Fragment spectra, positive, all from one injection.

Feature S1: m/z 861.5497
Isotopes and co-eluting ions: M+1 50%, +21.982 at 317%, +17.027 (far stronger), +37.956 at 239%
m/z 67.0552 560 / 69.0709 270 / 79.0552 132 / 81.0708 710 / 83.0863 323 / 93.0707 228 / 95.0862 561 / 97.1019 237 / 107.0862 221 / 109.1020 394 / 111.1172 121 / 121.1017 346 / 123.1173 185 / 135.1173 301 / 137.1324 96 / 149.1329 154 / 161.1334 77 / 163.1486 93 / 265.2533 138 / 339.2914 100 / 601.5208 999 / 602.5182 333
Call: C45H82O13P+; most likely C45H81O13P as [M+H]+. No structure assigned. Class: Glycerophospholipids. Confidence 0.95. It comes off at 1877 s. CE 30.
Peaks:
67.0552: C5H7+
69.0709: C5H9+
79.0552: C6H7+
81.0708: C6H9+
83.0863: C6H11+
93.0707: C7H9+
95.0862: C7H11+
97.1019: C7H13+
107.0862: C8H11+
109.1020: C8H13+
111.1172: C8H15+
121.1017: C9H13+
123.1173: C9H15+
135.1173: C10H15+
137.1324: C10H17+
149.1329: C11H17+
161.1334: C12H17+
163.1486: C12H19+
265.2533: C18H33O+
601.5208: C39H69O4+

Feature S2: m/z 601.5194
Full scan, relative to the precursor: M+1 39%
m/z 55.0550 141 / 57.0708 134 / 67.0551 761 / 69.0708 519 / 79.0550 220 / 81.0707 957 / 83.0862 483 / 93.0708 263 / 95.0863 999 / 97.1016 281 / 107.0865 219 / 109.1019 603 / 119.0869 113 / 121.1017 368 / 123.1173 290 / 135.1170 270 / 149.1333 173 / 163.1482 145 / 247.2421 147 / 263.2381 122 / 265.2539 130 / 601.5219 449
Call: C39H69O4+; most likely C39H70O5 as [M+H-H2O]+. No structure assigned. Class: Glycerolipids. Confidence 0.90. It comes off at 1877 s. CE 30.
Peaks:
55.0550: C4H7+
57.0708: C4H9+
67.0551: C5H7+
69.0708: C5H9+
79.0550: C6H7+
81.0707: C6H9+
83.0862: C6H11+
93.0708: C7H9+
95.0863: C7H11+
97.1016: C7H13+
107.0865: C8H11+
109.1019: C8H13+
121.1017: C9H13+
123.1173: C9H15+
135.1170: C10H15+
149.1333: C11H17+
163.1482: C12H19+
247.2421: C18H31+
263.2381: C18H31O+
265.2539: C18H33O+
601.5219: precursor

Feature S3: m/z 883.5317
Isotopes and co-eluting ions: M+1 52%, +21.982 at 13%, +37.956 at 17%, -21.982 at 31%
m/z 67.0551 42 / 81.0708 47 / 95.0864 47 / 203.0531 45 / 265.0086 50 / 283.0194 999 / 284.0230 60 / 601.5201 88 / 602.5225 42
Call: Lipid PI 36:3 (C45H81O13P, [M+Na]+); chains and positions are not fixed. Confidence 0.95. It comes off at 1875 s. CE 30.
Peaks:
67.0551: C5H7+
81.0708: C6H9+
95.0864: C7H11+
203.0531: C6H12NaO6+
265.0086: C6H11NaO8P+
283.0194: C6H13NaO9P+
601.5201: C39H69O4+

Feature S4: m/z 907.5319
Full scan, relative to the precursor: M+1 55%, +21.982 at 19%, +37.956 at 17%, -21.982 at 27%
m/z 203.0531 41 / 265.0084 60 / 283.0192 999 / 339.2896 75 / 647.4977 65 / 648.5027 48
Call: C47H81NaO13P+; most likely C47H81O13P as [M+Na]+. No structure assigned. Class: Glycerophospholipids. Confidence 0.95. It comes off at 1866 s. CE 30.
Peaks:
203.0531: C6H12NaO6+
265.0084: C6H11NaO8P+
283.0192: C6H13NaO9P+
339.2896: C21H39O3+

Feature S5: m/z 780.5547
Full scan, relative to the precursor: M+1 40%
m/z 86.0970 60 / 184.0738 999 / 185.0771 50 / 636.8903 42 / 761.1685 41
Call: Level 3: PC 36:5 | C44H78NO8P | [M+H]+. It comes off at 1866 s. CE 30.
Peaks:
86.0970: C5H12N+
184.0738: C5H15NO4P+

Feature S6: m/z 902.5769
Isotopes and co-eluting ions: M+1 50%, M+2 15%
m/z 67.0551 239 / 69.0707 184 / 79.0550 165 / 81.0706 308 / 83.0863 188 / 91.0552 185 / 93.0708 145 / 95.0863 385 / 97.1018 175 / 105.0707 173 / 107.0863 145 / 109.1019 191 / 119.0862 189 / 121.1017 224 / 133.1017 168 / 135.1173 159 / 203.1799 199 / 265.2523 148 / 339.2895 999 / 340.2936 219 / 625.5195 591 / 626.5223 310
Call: Fragments are those of a phosphatidylinositol. Mass fits PI 38:5, C47H81O13P, as [M+NH4]+. It comes off at 1866 s. CE 30.
Peaks:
67.0551: C5H7+
69.0707: C5H9+
79.0550: C6H7+
81.0706: C6H9+
83.0863: C6H11+
91.0552: C7H7+
93.0708: C7H9+
95.0863: C7H11+
97.1018: C7H13+
105.0707: C8H9+
107.0863: C8H11+
109.1019: C8H13+
119.0862: C9H11+
121.1017: C9H13+
133.1017: C10H13+
135.1173: C10H15+
203.1799: C15H23+
265.2523: C18H33O+
339.2895: C21H39O3+

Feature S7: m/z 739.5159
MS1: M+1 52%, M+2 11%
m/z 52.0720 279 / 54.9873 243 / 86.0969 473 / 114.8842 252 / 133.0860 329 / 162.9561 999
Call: Lipid SM 34:2;O2 (C39H77N2O6P, [M+K]+); chains and positions are not fixed. Another ion of the same compound would help confirm this. Confidence 0.91. It comes off at 1872 s. CE 30.
Peaks:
86.0969: C5H12N+
162.9561: C2H5KO4P+

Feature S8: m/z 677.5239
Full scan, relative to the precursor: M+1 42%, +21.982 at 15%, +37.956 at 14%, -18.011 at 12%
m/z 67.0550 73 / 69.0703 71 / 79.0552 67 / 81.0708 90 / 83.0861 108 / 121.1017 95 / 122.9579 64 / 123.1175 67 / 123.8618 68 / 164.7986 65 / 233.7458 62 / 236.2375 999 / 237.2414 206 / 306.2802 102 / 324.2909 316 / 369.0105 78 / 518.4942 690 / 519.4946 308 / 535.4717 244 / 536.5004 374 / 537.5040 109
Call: C36H74N2O7P+; most likely C36H73N2O7P as [M+H]+. No structure assigned. Class: Organic phosphoric acids and derivatives. Confidence 0.90. It comes off at 1882 s. CE 30.
Peaks:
67.0550: C5H7+
69.0703: C5H9+
79.0552: C6H7+
81.0708: C6H9+
83.0861: C6H11+
121.1017: C9H13+
123.1175: C9H15+
236.2375: C16H30N+
306.2802: C20H36NO+
324.2909: C20H38NO2+
518.4942: C34H64NO2+

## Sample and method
Species named by the depositors: Reticulitermes speratus
Instrument: Q Exactive
Sample metadata: organism: Reticulitermes speratus; isolate: WMC_MT548; tissue: Worker midgut content
Accession: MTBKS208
